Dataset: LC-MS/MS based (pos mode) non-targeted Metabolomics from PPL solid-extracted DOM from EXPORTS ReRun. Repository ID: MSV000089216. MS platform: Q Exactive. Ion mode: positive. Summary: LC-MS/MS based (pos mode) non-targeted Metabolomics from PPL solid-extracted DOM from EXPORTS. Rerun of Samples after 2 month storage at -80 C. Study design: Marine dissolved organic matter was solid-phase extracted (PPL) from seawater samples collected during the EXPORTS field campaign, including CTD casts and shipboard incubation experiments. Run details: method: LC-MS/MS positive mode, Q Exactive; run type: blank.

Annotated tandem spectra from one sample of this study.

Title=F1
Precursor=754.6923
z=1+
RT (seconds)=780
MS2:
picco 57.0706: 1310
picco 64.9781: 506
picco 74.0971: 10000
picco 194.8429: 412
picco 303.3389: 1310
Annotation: Ion formula C46H92NO6+; adduct and structure open.
Peak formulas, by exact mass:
- 57.0706 C4H9+

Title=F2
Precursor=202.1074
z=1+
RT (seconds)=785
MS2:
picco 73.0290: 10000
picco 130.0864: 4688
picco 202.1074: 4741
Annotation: Ion formula C9H16NO4+; adduct and structure open. Likely class: Carboxylic acids and derivatives.
Peak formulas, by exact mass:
- 73.0290 C3H5O2+
- 130.0864 C6H12NO2+
- 202.1074 C9H16NO4+ precursor

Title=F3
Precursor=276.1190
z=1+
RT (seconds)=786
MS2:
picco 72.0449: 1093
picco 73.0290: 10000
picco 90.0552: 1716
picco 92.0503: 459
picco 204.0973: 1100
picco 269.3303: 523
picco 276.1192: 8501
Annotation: Ion formula C10H18N3O6+; adduct and structure open.
Peak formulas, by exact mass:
- 72.0449 C3H6NO+
- 73.0290 C3H5O2+
- 90.0552 C3H8NO2+
- 92.0503 C6H6N+
- 276.1192 C10H18N3O6+ precursor

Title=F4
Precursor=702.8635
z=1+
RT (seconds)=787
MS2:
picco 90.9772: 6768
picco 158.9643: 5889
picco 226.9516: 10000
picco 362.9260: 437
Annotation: No confident match or formula.

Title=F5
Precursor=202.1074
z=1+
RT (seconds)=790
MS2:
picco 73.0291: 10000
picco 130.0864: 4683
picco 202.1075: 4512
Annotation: Ion formula C9H16NO4+; adduct and structure open. Likely class: Carboxylic acids and derivatives.
Peak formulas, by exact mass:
- 73.0291 C3H5O2+
- 130.0864 C6H12NO2+
- 202.1075 C9H16NO4+ precursor

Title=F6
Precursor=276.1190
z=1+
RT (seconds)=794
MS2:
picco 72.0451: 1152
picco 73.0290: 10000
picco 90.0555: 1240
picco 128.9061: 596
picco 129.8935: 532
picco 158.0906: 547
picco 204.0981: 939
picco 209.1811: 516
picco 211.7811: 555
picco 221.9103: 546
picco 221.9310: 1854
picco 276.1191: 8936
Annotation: Ion formula C10H18N3O6+; adduct and structure open.
Peak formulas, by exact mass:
- 72.0451 C3H6NO+
- 73.0290 C3H5O2+
- 90.0555 C3H8NO2+
- 204.0981 C7H14N3O4+
- 276.1191 C10H18N3O6+ precursor

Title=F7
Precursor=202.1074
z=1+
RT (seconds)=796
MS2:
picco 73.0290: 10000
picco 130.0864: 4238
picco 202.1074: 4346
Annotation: Ion formula C9H16NO4+; adduct and structure open. Likely class: Carboxylic acids and derivatives.
Peak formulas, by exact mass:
- 73.0290 C3H5O2+
- 130.0864 C6H12NO2+
- 202.1074 C9H16NO4+ precursor

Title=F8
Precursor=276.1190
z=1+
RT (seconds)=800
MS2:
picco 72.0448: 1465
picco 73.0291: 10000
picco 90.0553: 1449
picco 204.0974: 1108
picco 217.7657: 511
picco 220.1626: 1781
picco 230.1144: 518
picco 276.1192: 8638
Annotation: Ion formula C10H18N3O6+; adduct and structure open.
Peak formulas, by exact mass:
- 72.0448 C3H6NO+
- 73.0291 C3H5O2+
- 90.0553 C3H8NO2+
- 204.0974 C7H14N3O4+
- 230.1144 C9H16N3O4+
- 276.1192 C10H18N3O6+ precursor

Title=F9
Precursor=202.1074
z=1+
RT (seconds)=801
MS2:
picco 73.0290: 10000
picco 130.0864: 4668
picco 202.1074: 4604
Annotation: Ion formula C9H16NO4+; adduct and structure open. Likely class: Carboxylic acids and derivatives.
Peak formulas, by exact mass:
- 73.0290 C3H5O2+
- 130.0864 C6H12NO2+
- 202.1074 C9H16NO4+ precursor

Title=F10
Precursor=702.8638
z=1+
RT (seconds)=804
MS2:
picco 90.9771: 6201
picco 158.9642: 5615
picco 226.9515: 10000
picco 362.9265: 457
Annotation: Not annotated.

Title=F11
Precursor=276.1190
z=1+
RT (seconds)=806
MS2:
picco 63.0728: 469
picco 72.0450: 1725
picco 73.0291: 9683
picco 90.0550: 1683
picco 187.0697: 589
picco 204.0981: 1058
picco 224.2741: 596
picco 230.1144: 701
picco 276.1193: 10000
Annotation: Ion formula C10H18N3O6+; adduct and structure open.
Peak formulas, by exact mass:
- 72.0450 C3H6NO+
- 73.0291 C3H5O2+
- 90.0550 C3H8NO2+
- 204.0981 C7H14N3O4+
- 230.1144 C9H16N3O4+
- 276.1193 C10H18N3O6+ precursor

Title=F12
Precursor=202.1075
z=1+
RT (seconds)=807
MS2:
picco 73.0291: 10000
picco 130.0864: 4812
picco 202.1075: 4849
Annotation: Ion formula C9H16NO4+; adduct and structure open. Likely class: Carboxylic acids and derivatives.
Peak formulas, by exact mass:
- 73.0291 C3H5O2+
- 130.0864 C6H12NO2+
- 202.1075 C9H16NO4+ precursor

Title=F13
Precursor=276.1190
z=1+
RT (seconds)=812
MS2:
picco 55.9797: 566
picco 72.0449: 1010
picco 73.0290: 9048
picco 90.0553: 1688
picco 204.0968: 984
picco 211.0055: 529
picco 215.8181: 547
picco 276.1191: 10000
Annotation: Ion formula C10H18N3O6+; adduct and structure open.
Peak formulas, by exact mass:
- 72.0449 C3H6NO+
- 73.0290 C3H5O2+
- 90.0553 C3H8NO2+
- 276.1191 C10H18N3O6+ precursor

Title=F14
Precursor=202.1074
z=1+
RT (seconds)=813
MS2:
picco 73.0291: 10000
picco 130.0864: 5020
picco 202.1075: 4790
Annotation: Ion formula C9H16NO4+; adduct and structure open. Likely class: Carboxylic acids and derivatives.
Peak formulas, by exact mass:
- 73.0291 C3H5O2+
- 130.0864 C6H12NO2+
- 202.1075 C9H16NO4+ precursor

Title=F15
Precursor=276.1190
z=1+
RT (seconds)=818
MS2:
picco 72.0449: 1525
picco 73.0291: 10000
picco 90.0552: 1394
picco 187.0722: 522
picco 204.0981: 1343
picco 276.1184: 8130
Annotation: Ion formula C10H18N3O6+; adduct and structure open.
Peak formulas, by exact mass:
- 72.0449 C3H6NO+
- 73.0291 C3H5O2+
- 90.0552 C3H8NO2+
- 187.0722 C7H11N2O4+
- 204.0981 C7H14N3O4+
- 276.1184 C10H18N3O6+ precursor

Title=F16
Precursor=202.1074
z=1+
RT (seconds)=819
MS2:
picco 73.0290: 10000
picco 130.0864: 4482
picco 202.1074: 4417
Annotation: Ion formula C9H16NO4+; adduct and structure open. Likely class: Carboxylic acids and derivatives.
Peak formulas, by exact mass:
- 73.0290 C3H5O2+
- 130.0864 C6H12NO2+
- 202.1074 C9H16NO4+ precursor

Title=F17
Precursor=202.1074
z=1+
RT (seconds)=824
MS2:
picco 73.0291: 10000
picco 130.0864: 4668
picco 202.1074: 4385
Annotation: Ion formula C9H16NO4+; adduct and structure open. Likely class: Carboxylic acids and derivatives.
Peak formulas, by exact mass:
- 73.0291 C3H5O2+
- 130.0864 C6H12NO2+
- 202.1074 C9H16NO4+ precursor

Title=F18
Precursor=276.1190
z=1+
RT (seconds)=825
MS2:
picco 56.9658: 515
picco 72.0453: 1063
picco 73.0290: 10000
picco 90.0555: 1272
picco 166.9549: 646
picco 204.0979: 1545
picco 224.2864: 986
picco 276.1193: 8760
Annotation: Ion formula C10H18N3O6+; adduct and structure open.
Peak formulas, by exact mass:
- 72.0453 C3H6NO+
- 73.0290 C3H5O2+
- 90.0555 C3H8NO2+
- 204.0979 C7H14N3O4+
- 276.1193 C10H18N3O6+ precursor

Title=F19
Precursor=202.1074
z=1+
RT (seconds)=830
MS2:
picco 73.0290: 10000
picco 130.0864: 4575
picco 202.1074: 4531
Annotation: Ion formula C9H16NO4+; adduct and structure open. Likely class: Carboxylic acids and derivatives.
Peak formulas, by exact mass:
- 73.0290 C3H5O2+
- 130.0864 C6H12NO2+
- 202.1074 C9H16NO4+ precursor

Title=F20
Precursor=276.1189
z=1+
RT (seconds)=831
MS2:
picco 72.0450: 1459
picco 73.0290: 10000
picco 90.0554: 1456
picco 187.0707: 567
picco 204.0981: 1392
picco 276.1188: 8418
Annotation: Ion formula C10H18N3O6+; adduct and structure open.
Peak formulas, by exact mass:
- 72.0450 C3H6NO+
- 73.0290 C3H5O2+
- 90.0554 C3H8NO2+
- 204.0981 C7H14N3O4+
- 276.1188 C10H18N3O6+ precursor

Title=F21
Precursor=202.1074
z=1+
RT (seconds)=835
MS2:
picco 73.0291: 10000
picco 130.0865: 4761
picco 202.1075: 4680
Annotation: Ion formula C9H16NO4+; adduct and structure open. Likely class: Carboxylic acids and derivatives.
Peak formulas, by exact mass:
- 73.0291 C3H5O2+
- 130.0865 C6H12NO2+
- 202.1075 C9H16NO4+ precursor

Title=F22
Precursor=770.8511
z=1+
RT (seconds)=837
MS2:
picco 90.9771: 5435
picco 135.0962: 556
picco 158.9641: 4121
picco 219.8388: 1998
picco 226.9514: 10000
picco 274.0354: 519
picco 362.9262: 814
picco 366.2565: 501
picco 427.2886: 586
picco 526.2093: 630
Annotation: Unknown.

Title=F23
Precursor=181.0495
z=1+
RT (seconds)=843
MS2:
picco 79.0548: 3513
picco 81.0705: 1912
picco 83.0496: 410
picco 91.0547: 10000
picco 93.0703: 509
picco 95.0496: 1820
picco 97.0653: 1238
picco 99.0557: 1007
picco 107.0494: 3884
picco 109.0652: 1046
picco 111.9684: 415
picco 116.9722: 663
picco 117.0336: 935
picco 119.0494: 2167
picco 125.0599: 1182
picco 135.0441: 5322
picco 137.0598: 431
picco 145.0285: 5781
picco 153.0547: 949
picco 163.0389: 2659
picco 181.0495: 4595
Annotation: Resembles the [M+H]+ spectrum of Cantharidin (CC12C(=O)OC(=O)C1(C)C1CCC2O1, m/z 197.0808); the precursor differs by -CH4. That gives C9H8O4 ([M+H]+). The formula is firmer than the structure.
Peak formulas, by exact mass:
- 79.0548 C6H7+
- 81.0705 C6H9+
- 83.0496 C5H7O+
- 91.0547 C7H7+
- 93.0703 C7H9+
- 95.0496 C6H7O+
- 107.0494 C7H7O+
- 109.0652 C7H9O+
- 117.0336 C8H5O+
- 125.0599 C7H9O2+
- 135.0441 C8H7O2+
- 137.0598 C8H9O2+
- 153.0547 C8H9O3+
- 163.0389 C9H7O3+
- 181.0495 C9H9O4+ precursor

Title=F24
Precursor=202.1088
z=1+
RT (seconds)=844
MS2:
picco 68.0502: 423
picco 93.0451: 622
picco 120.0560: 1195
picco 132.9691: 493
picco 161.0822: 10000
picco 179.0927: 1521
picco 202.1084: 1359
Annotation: Ion formula C10H12N5+; adduct and structure open.
Peak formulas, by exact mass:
- 68.0502 C4H6N+
- 93.0451 C5H5N2+
- 120.0560 C6H6N3+
- 161.0822 C8H9N4+
- 202.1084 C10H12N5+ precursor

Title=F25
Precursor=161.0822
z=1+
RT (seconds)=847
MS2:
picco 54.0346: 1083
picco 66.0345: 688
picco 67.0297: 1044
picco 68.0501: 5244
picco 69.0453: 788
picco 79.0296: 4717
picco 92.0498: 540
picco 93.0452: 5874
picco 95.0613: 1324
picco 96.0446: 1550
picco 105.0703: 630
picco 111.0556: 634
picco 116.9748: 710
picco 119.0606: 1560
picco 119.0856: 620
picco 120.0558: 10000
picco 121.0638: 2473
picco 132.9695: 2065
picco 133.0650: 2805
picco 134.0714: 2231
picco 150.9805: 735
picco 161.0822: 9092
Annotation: Ion formula C8H9N4+; adduct and structure open.
Peak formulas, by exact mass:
- 54.0346 C3H4N+
- 66.0345 C4H4N+
- 67.0297 C3H3N2+
- 68.0501 C4H6N+
- 69.0453 C3H5N2+
- 79.0296 C4H3N2+
- 92.0498 C6H6N+
- 93.0452 C5H5N2+
- 95.0613 C5H7N2+
- 119.0606 C7H7N2+
- 120.0558 C6H6N3+
- 121.0638 C6H7N3+•
- 134.0714 C7H8N3+
- 161.0822 C8H9N4+ precursor
